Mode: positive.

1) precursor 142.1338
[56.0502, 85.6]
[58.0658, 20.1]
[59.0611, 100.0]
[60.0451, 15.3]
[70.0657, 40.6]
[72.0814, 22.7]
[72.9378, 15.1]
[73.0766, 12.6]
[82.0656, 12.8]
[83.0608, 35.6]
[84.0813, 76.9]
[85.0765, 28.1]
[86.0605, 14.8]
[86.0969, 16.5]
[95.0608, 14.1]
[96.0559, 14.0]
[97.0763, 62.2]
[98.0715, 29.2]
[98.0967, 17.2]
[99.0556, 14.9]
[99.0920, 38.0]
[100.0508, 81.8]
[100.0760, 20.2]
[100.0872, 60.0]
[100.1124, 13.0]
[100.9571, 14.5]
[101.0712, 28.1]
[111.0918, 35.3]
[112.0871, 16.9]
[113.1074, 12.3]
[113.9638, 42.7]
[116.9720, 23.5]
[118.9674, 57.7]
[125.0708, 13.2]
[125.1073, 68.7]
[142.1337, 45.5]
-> Ion formula C7H16N3+; adduct and structure open. Retention time: 457 s.
Assigned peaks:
142.1337: C7H16N3+ precursor
125.1073: C7H13N2+ (loss of NH3)
113.1074: C6H13N2+ (loss of CH3N)
112.0871: C5H10N3+ (loss of C2H6)
111.0918: C6H11N2+ (loss of CH5N)
100.1124: C6H14N+ (loss of CH2N2)
100.0872: C4H10N3+ (loss of C3H6)
99.0920: C5H11N2+ (loss of C2H5N)
98.0967: C6H12N+ (loss of CH4N2)
98.0715: C4H8N3+ (loss of C3H8)
97.0763: C5H9N2+ (loss of C2H7N)
86.0969: C5H12N+ (loss of C2H4N2)
85.0765: C4H9N2+ (loss of C3H7N)
84.0813: C5H10N+ (loss of C2H6N2)
83.0608: C4H7N2+ (loss of C3H9N)
82.0656: C5H8N+ (loss of C2H8N2)
73.0766: C3H9N2+ (loss of C4H7N)
72.0814: C4H10N+ (loss of C3H6N2)
70.0657: C4H8N+ (loss of C3H8N2)
59.0611: C2H7N2+ (loss of C5H9N)
58.0658: C3H8N+ (loss of C4H8N2)
56.0502: C3H6N+ (loss of C4H10N2)

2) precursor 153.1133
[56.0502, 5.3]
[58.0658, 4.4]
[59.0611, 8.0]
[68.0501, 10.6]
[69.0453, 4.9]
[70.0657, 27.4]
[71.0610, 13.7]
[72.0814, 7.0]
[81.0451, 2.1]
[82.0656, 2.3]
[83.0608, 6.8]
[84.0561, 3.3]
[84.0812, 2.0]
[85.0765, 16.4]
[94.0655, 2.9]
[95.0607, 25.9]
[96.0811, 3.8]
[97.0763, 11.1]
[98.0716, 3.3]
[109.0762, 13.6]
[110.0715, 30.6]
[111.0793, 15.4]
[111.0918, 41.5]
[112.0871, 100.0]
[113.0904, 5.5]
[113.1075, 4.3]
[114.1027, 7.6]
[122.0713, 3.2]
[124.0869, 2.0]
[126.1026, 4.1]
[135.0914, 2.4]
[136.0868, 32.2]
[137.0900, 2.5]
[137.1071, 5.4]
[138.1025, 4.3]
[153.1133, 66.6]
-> Ion formula C7H13N4+; adduct and structure open. Retention time: 458 s.
Assigned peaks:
153.1133: C7H13N4+ precursor
136.0868: C7H10N3+ (loss of NH3)
126.1026: C6H12N3+ (loss of HCN)
114.1027: C5H12N3+ (loss of C2HN)
113.1075: C6H13N2+ (loss of CN2)
112.0871: C5H10N3+ (loss of C2H3N)
111.0918: C6H11N2+ (loss of CH2N2)
110.0715: C5H8N3+ (loss of C2H5N)
109.0762: C6H9N2+ (loss of CH4N2)
97.0763: C5H9N2+ (loss of C2H4N2)
95.0607: C5H7N2+ (loss of C2H6N2)
85.0765: C4H9N2+ (loss of C3H4N2)
83.0608: C4H7N2+ (loss of C3H6N2)
72.0814: C4H10N+ (loss of C3H3N3)
71.0610: C3H7N2+ (loss of C4H6N2)
70.0657: C4H8N+ (loss of C3H5N3)
69.0453: C3H5N2+ (loss of C4H8N2)
68.0501: C4H6N+ (loss of C3H7N3)
59.0611: C2H7N2+ (loss of C5H6N2)
58.0658: C3H8N+ (loss of C4H5N3)
56.0502: C3H6N+ (loss of C4H7N3)

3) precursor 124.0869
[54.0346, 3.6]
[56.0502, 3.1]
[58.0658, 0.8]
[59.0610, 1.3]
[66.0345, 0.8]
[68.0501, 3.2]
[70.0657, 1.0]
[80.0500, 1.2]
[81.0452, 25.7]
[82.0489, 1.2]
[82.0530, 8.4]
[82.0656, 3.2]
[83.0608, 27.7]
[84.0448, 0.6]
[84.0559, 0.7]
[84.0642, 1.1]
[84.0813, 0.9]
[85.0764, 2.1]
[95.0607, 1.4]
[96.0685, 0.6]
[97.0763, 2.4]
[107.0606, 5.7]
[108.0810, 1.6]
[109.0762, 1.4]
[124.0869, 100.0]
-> Ion formula C6H10N3+; adduct and structure open. Retention time: 460 s.
Assigned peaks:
124.0869: C6H10N3+ precursor
107.0606: C6H7N2+ (loss of NH3)
97.0763: C5H9N2+ (loss of HCN)
95.0607: C5H7N2+ (loss of CH3N)
85.0764: C4H9N2+ (loss of C2HN)
83.0608: C4H7N2+ (loss of C2H3N)
82.0656: C5H8N+ (loss of CH2N2)
81.0452: C4H5N2+ (loss of C2H5N)
80.0500: C5H6N+ (loss of CH4N2)
68.0501: C4H6N+ (loss of C2H4N2)
59.0610: C2H7N2+ (loss of C4H3N)
56.0502: C3H6N+ (loss of C3H4N2)
54.0346: C3H4N+ (loss of C3H6N2)

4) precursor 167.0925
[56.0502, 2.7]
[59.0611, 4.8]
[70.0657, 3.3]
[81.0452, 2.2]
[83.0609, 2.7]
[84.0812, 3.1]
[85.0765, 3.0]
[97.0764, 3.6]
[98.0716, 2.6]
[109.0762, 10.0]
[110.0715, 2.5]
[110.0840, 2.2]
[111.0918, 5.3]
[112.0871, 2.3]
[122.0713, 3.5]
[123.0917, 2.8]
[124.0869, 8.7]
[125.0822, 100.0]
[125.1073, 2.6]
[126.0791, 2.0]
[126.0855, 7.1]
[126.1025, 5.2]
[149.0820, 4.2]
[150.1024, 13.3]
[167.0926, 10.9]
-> Ion formula C7H11N4O+; adduct and structure open. Retention time: 464 s.
Assigned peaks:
167.0926: C7H11N4O+ precursor
149.0820: C7H9N4+ (loss of H2O)
125.0822: C5H9N4+ (loss of C2H2O)
124.0869: C6H10N3+ (loss of HNCO)
111.0918: C6H11N2+ (loss of CN2O)
109.0762: C6H9N2+ (loss of CH2N2O)
59.0611: C2H7N2+

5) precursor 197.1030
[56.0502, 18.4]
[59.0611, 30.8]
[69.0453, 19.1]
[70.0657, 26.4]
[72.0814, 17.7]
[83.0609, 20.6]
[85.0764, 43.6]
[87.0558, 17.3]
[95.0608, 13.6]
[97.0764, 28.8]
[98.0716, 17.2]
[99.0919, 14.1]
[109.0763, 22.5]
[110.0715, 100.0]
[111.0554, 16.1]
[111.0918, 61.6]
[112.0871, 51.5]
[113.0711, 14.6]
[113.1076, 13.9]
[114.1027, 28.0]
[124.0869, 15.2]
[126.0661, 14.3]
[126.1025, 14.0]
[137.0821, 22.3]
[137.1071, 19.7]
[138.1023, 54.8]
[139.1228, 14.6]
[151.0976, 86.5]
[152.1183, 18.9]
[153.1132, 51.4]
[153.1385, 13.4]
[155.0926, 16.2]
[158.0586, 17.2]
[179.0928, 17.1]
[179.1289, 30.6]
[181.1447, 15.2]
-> Ion formula probably C8H13N4O2+. Retention time: 465 s.
Assigned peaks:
179.0928: C8H11N4O+ (loss of H2O)
155.0926: C6H11N4O+ (loss of C2H2O)
153.1132: C7H13N4+ (loss of CO2)
151.0976: C7H11N4+ (loss of CH2O2)
138.1023: C7H12N3+ (loss of CHNO2)
137.0821: C6H9N4+ (loss of C2H4O2)
126.1025: C6H12N3+ (loss of C2HNO2)
126.0661: C5H8N3O+ (loss of C3H5NO)
124.0869: C6H10N3+ (loss of C2H3NO2)
114.1027: C5H12N3+ (loss of C3HNO2)
113.1076: C6H13N2+ (loss of C2N2O2)
113.0711: C5H9N2O+ (loss of C3H4N2O)
112.0871: C5H10N3+ (loss of C3H3NO2)
111.0918: C6H11N2+ (loss of C2H2N2O2)
111.0554: C5H7N2O+ (loss of C3H6N2O)
110.0715: C5H8N3+ (loss of C3H5NO2)
109.0763: C6H9N2+ (loss of C2H4N2O2)
99.0919: C5H11N2+ (loss of C3H2N2O2)
98.0716: C4H8N3+ (loss of C4H5NO2)
97.0764: C5H9N2+
95.0608: C5H7N2+
87.0558: C3H7N2O+
85.0764: C4H9N2+
83.0609: C4H7N2+
72.0814: C4H10N+
70.0657: C4H8N+
69.0453: C3H5N2+
59.0611: C2H7N2+
56.0502: C3H6N+

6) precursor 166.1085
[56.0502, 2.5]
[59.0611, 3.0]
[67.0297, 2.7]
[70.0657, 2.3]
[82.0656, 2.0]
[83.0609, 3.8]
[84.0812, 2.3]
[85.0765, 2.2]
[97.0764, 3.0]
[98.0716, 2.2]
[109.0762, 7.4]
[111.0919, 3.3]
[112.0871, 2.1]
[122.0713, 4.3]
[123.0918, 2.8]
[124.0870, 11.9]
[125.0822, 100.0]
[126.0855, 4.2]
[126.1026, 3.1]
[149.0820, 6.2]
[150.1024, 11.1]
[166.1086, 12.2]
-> Ion formula C7H12N5+; adduct and structure open. Retention time: 466 s.
Assigned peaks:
166.1086: C7H12N5+ precursor
149.0820: C7H9N4+ (loss of NH3)
125.0822: C5H9N4+ (loss of C2H3N)
124.0870: C6H10N3+ (loss of CH2N2)
122.0713: C6H8N3+ (loss of CH4N2)
109.0762: C6H9N2+ (loss of CH3N3)

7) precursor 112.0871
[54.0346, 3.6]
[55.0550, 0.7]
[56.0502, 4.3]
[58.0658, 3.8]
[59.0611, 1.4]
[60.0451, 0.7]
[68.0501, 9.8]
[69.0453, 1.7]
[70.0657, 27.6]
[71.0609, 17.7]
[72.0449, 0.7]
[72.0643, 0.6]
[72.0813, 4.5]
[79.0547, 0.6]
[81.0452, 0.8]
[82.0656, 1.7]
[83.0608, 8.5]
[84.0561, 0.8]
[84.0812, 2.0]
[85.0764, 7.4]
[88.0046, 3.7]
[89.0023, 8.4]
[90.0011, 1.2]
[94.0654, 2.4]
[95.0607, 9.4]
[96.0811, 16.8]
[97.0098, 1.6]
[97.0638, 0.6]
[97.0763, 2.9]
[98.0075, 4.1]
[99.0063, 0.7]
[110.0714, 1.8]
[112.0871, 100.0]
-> Ion formula C5H10N3+; adduct and structure open. Retention time: 467 s.
Assigned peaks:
112.0871: C5H10N3+ precursor
95.0607: C5H7N2+ (loss of NH3)
85.0764: C4H9N2+ (loss of HCN)
83.0608: C4H7N2+ (loss of CH3N)
72.0813: C4H10N+ (loss of CN2)
71.0609: C3H7N2+ (loss of C2H3N)
70.0657: C4H8N+ (loss of CH2N2)
69.0453: C3H5N2+ (loss of C2H5N)
68.0501: C4H6N+ (loss of CH4N2)
59.0611: C2H7N2+ (loss of C3H3N)
58.0658: C3H8N+ (loss of C2H2N2)
56.0502: C3H6N+ (loss of C2H4N2)
54.0346: C3H4N+ (loss of C2H6N2)

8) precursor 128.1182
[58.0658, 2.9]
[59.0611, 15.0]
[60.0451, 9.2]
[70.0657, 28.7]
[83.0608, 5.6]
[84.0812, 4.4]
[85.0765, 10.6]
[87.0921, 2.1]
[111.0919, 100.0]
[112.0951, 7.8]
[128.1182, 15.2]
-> Ion formula C6H14N3+; adduct and structure open. Retention time: 468 s.
Assigned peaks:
128.1182: C6H14N3+ precursor
111.0919: C6H11N2+ (loss of NH3)
85.0765: C4H9N2+ (loss of C2H5N)
84.0812: C5H10N+ (loss of CH4N2)
83.0608: C4H7N2+ (loss of C2H7N)
70.0657: C4H8N+ (loss of C2H6N2)
59.0611: C2H7N2+ (loss of C4H7N)
Candidates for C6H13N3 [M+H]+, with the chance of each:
2-(2-methyl-4,5-dihydroimidazol-1-yl)ethanamine, CC1=NCCN1CCN (0.10)
none of these (0.90)

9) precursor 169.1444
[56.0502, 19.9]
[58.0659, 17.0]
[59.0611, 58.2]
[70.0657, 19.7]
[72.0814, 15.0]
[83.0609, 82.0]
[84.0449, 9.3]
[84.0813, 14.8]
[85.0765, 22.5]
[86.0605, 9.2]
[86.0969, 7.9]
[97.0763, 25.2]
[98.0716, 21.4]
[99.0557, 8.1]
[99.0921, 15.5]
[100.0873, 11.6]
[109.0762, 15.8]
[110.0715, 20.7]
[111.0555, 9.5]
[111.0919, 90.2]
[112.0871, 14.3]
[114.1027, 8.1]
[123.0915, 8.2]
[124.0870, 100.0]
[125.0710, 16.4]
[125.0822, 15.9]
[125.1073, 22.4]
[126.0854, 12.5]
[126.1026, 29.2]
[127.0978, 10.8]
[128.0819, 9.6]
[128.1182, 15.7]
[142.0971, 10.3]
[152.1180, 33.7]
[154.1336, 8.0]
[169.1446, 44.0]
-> Ion formula C8H17N4+; adduct and structure open. Retention time: 469 s.
Assigned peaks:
169.1446: C8H17N4+ precursor
152.1180: C8H14N3+ (loss of NH3)
128.1182: C6H14N3+ (loss of C2H3N)
127.0978: C5H11N4+ (loss of C3H6)
126.1026: C6H12N3+ (loss of C2H5N)
125.1073: C7H13N2+ (loss of CH4N2)
125.0822: C5H9N4+ (loss of C3H8)
124.0870: C6H10N3+ (loss of C2H7N)
123.0915: C7H11N2+ (loss of CH6N2)
114.1027: C5H12N3+ (loss of C3H5N)
112.0871: C5H10N3+ (loss of C3H7N)
111.0919: C6H11N2+ (loss of C2H6N2)
110.0715: C5H8N3+ (loss of C3H9N)
109.0762: C6H9N2+ (loss of C2H8N2)
100.0873: C4H10N3+ (loss of C4H7N)
99.0921: C5H11N2+ (loss of C3H6N2)
98.0716: C4H8N3+ (loss of C4H9N)
97.0763: C5H9N2+ (loss of C3H8N2)
86.0969: C5H12N+ (loss of C3H5N3)
85.0765: C4H9N2+ (loss of C4H8N2)
84.0813: C5H10N+ (loss of C3H7N3)
83.0609: C4H7N2+ (loss of C4H10N2)
72.0814: C4H10N+ (loss of C4H7N3)
70.0657: C4H8N+ (loss of C4H9N3)
59.0611: C2H7N2+
58.0659: C3H8N+
56.0502: C3H6N+

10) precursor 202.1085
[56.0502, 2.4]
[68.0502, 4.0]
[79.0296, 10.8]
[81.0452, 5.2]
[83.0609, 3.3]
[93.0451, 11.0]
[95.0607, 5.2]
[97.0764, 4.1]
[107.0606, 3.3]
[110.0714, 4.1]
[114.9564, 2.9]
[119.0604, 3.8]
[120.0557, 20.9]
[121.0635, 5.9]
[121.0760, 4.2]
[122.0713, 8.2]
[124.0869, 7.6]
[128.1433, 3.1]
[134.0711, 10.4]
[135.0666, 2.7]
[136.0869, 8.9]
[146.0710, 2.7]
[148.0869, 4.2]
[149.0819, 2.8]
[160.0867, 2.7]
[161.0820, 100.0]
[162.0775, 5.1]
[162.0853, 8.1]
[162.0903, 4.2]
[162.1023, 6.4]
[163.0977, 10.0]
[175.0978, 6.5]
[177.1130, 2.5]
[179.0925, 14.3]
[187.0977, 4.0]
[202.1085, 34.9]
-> Ion formula C10H12N5+; adduct and structure open. Retention time: 470 s.
Assigned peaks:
202.1085: C10H12N5+ precursor
175.0978: C9H11N4+ (loss of HCN)
163.0977: C8H11N4+ (loss of C2HN)
162.1023: C9H12N3+ (loss of CN2)
162.0775: C7H8N5+ (loss of C3H4)
161.0820: C8H9N4+ (loss of C2H3N)
148.0869: C8H10N3+ (loss of C2H2N2)
136.0869: C7H10N3+ (loss of C3H2N2)
134.0711: C7H8N3+ (loss of C3H4N2)
124.0869: C6H10N3+ (loss of C4H2N2)
122.0713: C6H8N3+ (loss of C4H4N2)
121.0760: C7H9N2+ (loss of C3H3N3)
120.0557: C6H6N3+ (loss of C4H6N2)
110.0714: C5H8N3+ (loss of C5H4N2)
97.0764: C5H9N2+
95.0607: C5H7N2+
93.0451: C5H5N2+
81.0452: C4H5N2+
79.0296: C4H3N2+
68.0502: C4H6N+

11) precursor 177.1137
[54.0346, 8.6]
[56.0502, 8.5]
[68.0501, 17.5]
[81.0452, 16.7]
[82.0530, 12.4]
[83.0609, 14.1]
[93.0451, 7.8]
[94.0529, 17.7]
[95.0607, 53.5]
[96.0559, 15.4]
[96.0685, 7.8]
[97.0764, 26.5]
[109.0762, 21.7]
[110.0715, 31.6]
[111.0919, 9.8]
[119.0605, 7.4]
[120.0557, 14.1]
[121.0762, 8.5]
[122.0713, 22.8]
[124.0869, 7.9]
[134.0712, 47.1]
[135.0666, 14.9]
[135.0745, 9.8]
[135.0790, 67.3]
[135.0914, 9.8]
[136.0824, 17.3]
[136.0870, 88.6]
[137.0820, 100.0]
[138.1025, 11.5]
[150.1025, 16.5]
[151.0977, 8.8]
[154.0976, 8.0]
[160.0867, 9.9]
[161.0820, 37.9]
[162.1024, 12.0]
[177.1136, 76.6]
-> Ion formula C9H13N4+; adduct and structure open. Retention time: 474 s.
Assigned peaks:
177.1136: C9H13N4+ precursor
161.0820: C8H9N4+ (loss of CH4)
160.0867: C9H10N3+ (loss of NH3)
151.0977: C7H11N4+ (loss of C2H2)
150.1025: C8H12N3+ (loss of HCN)
138.1025: C7H12N3+ (loss of C2HN)
137.0820: C6H9N4+ (loss of C3H4)
136.0870: C7H10N3+ (loss of C2H3N)
135.0914: C8H11N2+ (loss of CH2N2)
135.0790: C7H9N3+•
135.0666: C6H7N4+ (loss of C3H6)
134.0712: C7H8N3+ (loss of C2H5N)
124.0869: C6H10N3+ (loss of C3H3N)
122.0713: C6H8N3+ (loss of C3H5N)
121.0762: C7H9N2+ (loss of C2H4N2)
120.0557: C6H6N3+ (loss of C3H7N)
119.0605: C7H7N2+ (loss of C2H6N2)
111.0919: C6H11N2+ (loss of C3H2N2)
110.0715: C5H8N3+ (loss of C4H5N)
109.0762: C6H9N2+ (loss of C3H4N2)
97.0764: C5H9N2+ (loss of C4H4N2)
96.0559: C4H6N3+ (loss of C5H7N)
95.0607: C5H7N2+ (loss of C4H6N2)
94.0529: C5H6N2+•
93.0451: C5H5N2+ (loss of C4H8N2)
83.0609: C4H7N2+ (loss of C5H6N2)
81.0452: C4H5N2+ (loss of C5H8N2)
68.0501: C4H6N+
56.0502: C3H6N+
54.0346: C3H4N+

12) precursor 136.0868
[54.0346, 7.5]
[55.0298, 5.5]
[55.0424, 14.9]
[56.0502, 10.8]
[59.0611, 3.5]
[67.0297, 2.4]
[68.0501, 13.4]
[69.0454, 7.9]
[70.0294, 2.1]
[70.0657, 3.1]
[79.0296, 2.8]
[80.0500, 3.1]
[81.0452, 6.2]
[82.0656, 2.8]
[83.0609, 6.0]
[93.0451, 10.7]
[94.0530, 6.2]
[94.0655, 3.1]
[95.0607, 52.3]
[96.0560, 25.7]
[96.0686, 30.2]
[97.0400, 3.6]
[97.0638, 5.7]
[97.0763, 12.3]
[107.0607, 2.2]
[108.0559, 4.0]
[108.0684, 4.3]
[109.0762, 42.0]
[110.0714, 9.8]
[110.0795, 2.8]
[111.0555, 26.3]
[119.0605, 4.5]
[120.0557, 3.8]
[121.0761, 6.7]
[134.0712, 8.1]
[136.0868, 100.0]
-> Ion formula C7H10N3+; adduct and structure open. Retention time: 476 s.
Assigned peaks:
136.0868: C7H10N3+ precursor
120.0557: C6H6N3+ (loss of CH4)
119.0605: C7H7N2+ (loss of NH3)
110.0714: C5H8N3+ (loss of C2H2)
109.0762: C6H9N2+ (loss of HCN)
108.0559: C5H6N3+ (loss of C2H4)
107.0607: C6H7N2+ (loss of CH3N)
97.0763: C5H9N2+ (loss of C2HN)
96.0560: C4H6N3+ (loss of C3H4)
95.0607: C5H7N2+ (loss of C2H3N)
94.0655: C6H8N+ (loss of CH2N2)
94.0530: C5H6N2+•
93.0451: C5H5N2+ (loss of C2H5N)
83.0609: C4H7N2+ (loss of C3H3N)
82.0656: C5H8N+ (loss of C2H2N2)
81.0452: C4H5N2+ (loss of C3H5N)
80.0500: C5H6N+ (loss of C2H4N2)
79.0296: C4H3N2+ (loss of C3H7N)
70.0657: C4H8N+ (loss of C3H2N2)
69.0454: C3H5N2+ (loss of C4H5N)
68.0501: C4H6N+ (loss of C3H4N2)
67.0297: C3H3N2+ (loss of C4H7N)
59.0611: C2H7N2+ (loss of C5H3N)
56.0502: C3H6N+ (loss of C4H4N2)
55.0298: C2H3N2+ (loss of C5H7N)
54.0346: C3H4N+ (loss of C4H6N2)

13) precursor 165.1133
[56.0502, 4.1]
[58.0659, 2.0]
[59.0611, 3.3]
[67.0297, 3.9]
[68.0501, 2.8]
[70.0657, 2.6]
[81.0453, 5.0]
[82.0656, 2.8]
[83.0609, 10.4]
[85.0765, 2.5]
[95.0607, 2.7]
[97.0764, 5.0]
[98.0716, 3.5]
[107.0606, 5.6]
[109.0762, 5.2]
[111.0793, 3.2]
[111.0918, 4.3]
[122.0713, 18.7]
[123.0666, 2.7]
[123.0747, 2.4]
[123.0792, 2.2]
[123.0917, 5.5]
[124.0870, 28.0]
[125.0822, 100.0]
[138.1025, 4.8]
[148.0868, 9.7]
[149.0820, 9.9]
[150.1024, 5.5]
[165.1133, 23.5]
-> Ion formula C8H13N4+; adduct and structure open. Retention time: 478 s.
Assigned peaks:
165.1133: C8H13N4+ precursor
149.0820: C7H9N4+ (loss of CH4)
148.0868: C8H10N3+ (loss of NH3)
138.1025: C7H12N3+ (loss of HCN)
125.0822: C5H9N4+ (loss of C3H4)
124.0870: C6H10N3+ (loss of C2H3N)
123.0917: C7H11N2+ (loss of CH2N2)
122.0713: C6H8N3+ (loss of C2H5N)
111.0918: C6H11N2+ (loss of C2H2N2)
109.0762: C6H9N2+ (loss of C2H4N2)
107.0606: C6H7N2+ (loss of C2H6N2)
97.0764: C5H9N2+ (loss of C3H4N2)
83.0609: C4H7N2+ (loss of C4H6N2)
81.0453: C4H5N2+ (loss of C4H8N2)
56.0502: C3H6N+

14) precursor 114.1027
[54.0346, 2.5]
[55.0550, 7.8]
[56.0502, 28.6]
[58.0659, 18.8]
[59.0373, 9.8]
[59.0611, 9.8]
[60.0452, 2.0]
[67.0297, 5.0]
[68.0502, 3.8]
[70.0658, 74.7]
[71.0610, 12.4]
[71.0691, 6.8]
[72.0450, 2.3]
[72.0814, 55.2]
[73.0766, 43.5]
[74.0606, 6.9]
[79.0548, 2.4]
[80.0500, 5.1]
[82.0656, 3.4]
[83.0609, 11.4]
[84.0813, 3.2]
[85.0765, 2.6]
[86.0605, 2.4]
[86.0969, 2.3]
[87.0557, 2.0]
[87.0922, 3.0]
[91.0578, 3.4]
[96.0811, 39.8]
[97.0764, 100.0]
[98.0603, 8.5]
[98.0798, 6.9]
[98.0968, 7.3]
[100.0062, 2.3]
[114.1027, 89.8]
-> Ion formula C5H12N3+; adduct and structure open. Retention time: 478 s.
Assigned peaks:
114.1027: C5H12N3+ precursor
97.0764: C5H9N2+ (loss of NH3)
83.0609: C4H7N2+ (loss of CH5N)
73.0766: C3H9N2+ (loss of C2H3N)
72.0814: C4H10N+ (loss of CH2N2)
71.0610: C3H7N2+ (loss of C2H5N)
70.0658: C4H8N+ (loss of CH4N2)
59.0611: C2H7N2+ (loss of C3H5N)
58.0659: C3H8N+ (loss of C2H4N2)
56.0502: C3H6N+ (loss of C2H6N2)
55.0550: C4H7+ (loss of CH5N3)

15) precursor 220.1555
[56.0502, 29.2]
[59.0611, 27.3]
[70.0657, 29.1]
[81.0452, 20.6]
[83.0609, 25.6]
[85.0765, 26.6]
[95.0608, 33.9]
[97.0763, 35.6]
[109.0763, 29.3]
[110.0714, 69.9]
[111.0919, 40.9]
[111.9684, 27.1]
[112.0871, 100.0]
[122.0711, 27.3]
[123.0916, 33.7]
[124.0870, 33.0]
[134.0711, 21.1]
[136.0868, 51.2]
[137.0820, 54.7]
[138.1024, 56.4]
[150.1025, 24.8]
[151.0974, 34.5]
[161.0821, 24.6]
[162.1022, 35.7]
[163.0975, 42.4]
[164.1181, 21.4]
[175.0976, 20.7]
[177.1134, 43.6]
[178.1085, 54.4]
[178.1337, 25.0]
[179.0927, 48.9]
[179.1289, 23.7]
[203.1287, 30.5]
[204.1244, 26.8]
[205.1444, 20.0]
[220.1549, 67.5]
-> Ion formula probably C11H18N5+. Retention time: 482 s.
Assigned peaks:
220.1549: C11H18N5+ precursor
204.1244: C10H14N5+ (loss of CH4)
203.1287: C11H15N4+ (loss of NH3)
179.1289: C9H15N4+ (loss of C2H3N)
178.1337: C10H16N3+ (loss of CH2N2)
178.1085: C8H12N5+ (loss of C3H6)
175.0976: C9H11N4+ (loss of C2H7N)
164.1181: C9H14N3+ (loss of C2H4N2)
163.0975: C8H11N4+ (loss of C3H7N)
162.1022: C9H12N3+ (loss of C2H6N2)
161.0821: C8H9N4+ (loss of C3H9N)
151.0974: C7H11N4+ (loss of C4H7N)
150.1025: C8H12N3+ (loss of C3H6N2)
138.1024: C7H12N3+ (loss of C4H6N2)
137.0820: C6H9N4+ (loss of C5H9N)
136.0868: C7H10N3+ (loss of C4H8N2)
134.0711: C7H8N3+ (loss of C4H10N2)
124.0870: C6H10N3+ (loss of C5H8N2)
123.0916: C7H11N2+ (loss of C4H7N3)
122.0711: C6H8N3+ (loss of C5H10N2)
112.0871: C5H10N3+
111.0919: C6H11N2+
110.0714: C5H8N3+
109.0763: C6H9N2+
97.0763: C5H9N2+
95.0608: C5H7N2+
85.0765: C4H9N2+
83.0609: C4H7N2+
81.0452: C4H5N2+
70.0657: C4H8N+
59.0611: C2H7N2+
56.0502: C3H6N+

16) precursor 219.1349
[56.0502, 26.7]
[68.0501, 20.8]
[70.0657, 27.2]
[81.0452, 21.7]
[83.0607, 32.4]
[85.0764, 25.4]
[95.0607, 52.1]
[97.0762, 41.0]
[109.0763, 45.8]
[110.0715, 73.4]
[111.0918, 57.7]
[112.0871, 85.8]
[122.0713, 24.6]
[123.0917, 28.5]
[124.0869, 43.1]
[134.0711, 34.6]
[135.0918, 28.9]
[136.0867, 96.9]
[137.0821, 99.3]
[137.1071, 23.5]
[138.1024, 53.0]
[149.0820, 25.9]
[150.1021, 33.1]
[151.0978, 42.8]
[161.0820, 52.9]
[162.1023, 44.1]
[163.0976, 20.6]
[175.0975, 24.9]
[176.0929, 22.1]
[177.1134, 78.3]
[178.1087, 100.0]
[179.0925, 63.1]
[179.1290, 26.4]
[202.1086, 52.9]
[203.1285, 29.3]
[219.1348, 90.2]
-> Ion formula C10H15N6+; adduct and structure open. Retention time: 482 s.
Assigned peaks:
219.1348: C10H15N6+ precursor
202.1086: C10H12N5+ (loss of NH3)
179.1290: C9H15N4+ (loss of CN2)
178.1087: C8H12N5+ (loss of C2H3N)
176.0929: C8H10N5+ (loss of C2H5N)
175.0975: C9H11N4+ (loss of CH4N2)
163.0976: C8H11N4+ (loss of C2H4N2)
162.1023: C9H12N3+ (loss of CH3N3)
161.0820: C8H9N4+ (loss of C2H6N2)
151.0978: C7H11N4+ (loss of C3H4N2)
150.1021: C8H12N3+ (loss of C2H3N3)
149.0820: C7H9N4+ (loss of C3H6N2)
138.1024: C7H12N3+ (loss of C3H3N3)
137.1071: C8H13N2+ (loss of C2H2N4)
137.0821: C6H9N4+ (loss of C4H6N2)
136.0867: C7H10N3+ (loss of C3H5N3)
135.0918: C8H11N2+ (loss of C2H4N4)
134.0711: C7H8N3+ (loss of C3H7N3)
124.0869: C6H10N3+ (loss of C4H5N3)
123.0917: C7H11N2+ (loss of C3H4N4)
122.0713: C6H8N3+ (loss of C4H7N3)
112.0871: C5H10N3+
111.0918: C6H11N2+
110.0715: C5H8N3+
109.0763: C6H9N2+
97.0762: C5H9N2+
95.0607: C5H7N2+
85.0764: C4H9N2+
83.0607: C4H7N2+
81.0452: C4H5N2+
70.0657: C4H8N+
68.0501: C4H6N+
56.0502: C3H6N+

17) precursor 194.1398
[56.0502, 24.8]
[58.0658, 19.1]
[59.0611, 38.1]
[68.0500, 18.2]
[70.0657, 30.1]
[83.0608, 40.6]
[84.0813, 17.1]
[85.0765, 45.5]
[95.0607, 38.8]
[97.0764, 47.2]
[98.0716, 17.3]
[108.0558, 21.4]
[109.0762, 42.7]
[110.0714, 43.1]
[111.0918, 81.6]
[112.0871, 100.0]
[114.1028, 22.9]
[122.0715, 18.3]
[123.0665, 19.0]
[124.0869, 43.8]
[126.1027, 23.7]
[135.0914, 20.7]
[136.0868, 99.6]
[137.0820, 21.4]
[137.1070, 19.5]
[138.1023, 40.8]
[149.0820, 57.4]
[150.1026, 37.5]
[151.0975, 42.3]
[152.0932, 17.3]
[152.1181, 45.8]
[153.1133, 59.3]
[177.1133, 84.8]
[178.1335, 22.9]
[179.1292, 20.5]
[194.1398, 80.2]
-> Ion formula C9H16N5+; adduct and structure open. Retention time: 484 s.
Assigned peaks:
194.1398: C9H16N5+ precursor
153.1133: C7H13N4+ (loss of C2H3N)
152.1181: C8H14N3+ (loss of CH2N2)
152.0932: C6H10N5+ (loss of C3H6)
151.0975: C7H11N4+ (loss of C2H5N)
150.1026: C8H12N3+ (loss of CH4N2)
149.0820: C7H9N4+ (loss of C2H7N)
138.1023: C7H12N3+ (loss of C2H4N2)
137.1070: C8H13N2+ (loss of CH3N3)
137.0820: C6H9N4+ (loss of C3H7N)
136.0868: C7H10N3+ (loss of C2H6N2)
135.0914: C8H11N2+ (loss of CH5N3)
126.1027: C6H12N3+ (loss of C3H4N2)
124.0869: C6H10N3+ (loss of C3H6N2)
123.0665: C5H7N4+ (loss of C4H9N)
122.0715: C6H8N3+ (loss of C3H8N2)
114.1028: C5H12N3+ (loss of C4H4N2)
112.0871: C5H10N3+ (loss of C4H6N2)
111.0918: C6H11N2+ (loss of C3H5N3)
110.0714: C5H8N3+ (loss of C4H8N2)
109.0762: C6H9N2+ (loss of C3H7N3)
108.0558: C5H6N3+ (loss of C4H10N2)
98.0716: C4H8N3+ (loss of C5H8N2)
97.0764: C5H9N2+ (loss of C4H7N3)
95.0607: C5H7N2+ (loss of C4H9N3)
85.0765: C4H9N2+
84.0813: C5H10N+
83.0608: C4H7N2+
70.0657: C4H8N+
68.0500: C4H6N+
59.0611: C2H7N2+
58.0658: C3H8N+
56.0502: C3H6N+

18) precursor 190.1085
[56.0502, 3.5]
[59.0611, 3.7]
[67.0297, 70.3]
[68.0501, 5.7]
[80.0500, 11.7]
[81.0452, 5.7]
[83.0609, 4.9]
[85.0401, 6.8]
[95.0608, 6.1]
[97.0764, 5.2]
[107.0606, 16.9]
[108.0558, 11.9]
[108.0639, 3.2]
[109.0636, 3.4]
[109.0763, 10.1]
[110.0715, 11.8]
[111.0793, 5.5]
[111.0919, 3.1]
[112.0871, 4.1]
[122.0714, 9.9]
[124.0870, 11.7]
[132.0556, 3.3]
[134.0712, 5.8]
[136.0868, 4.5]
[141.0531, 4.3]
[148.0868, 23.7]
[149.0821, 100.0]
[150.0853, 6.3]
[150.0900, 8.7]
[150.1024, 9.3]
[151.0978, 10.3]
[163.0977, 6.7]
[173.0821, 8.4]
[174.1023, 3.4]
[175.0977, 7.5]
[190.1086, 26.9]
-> Ion formula C9H12N5+; adduct and structure open. Retention time: 484 s.
Assigned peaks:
190.1086: C9H12N5+ precursor
173.0821: C9H9N4+ (loss of NH3)
163.0977: C8H11N4+ (loss of HCN)
151.0978: C7H11N4+ (loss of C2HN)
150.1024: C8H12N3+ (loss of CN2)
149.0821: C7H9N4+ (loss of C2H3N)
148.0868: C8H10N3+ (loss of CH2N2)
136.0868: C7H10N3+ (loss of C2H2N2)
134.0712: C7H8N3+ (loss of C2H4N2)
124.0870: C6H10N3+ (loss of C3H2N2)
122.0714: C6H8N3+ (loss of C3H4N2)
112.0871: C5H10N3+ (loss of C4H2N2)
110.0715: C5H8N3+ (loss of C4H4N2)
109.0763: C6H9N2+ (loss of C3H3N3)
108.0558: C5H6N3+ (loss of C4H6N2)
107.0606: C6H7N2+ (loss of C3H5N3)
97.0764: C5H9N2+ (loss of C4H3N3)
95.0608: C5H7N2+ (loss of C4H5N3)
83.0609: C4H7N2+
81.0452: C4H5N2+
80.0500: C5H6N+
68.0501: C4H6N+
67.0297: C3H3N2+

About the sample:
Species: Homo sapiens
Acquired on: Q Exactive
Material: blood plasma
Study: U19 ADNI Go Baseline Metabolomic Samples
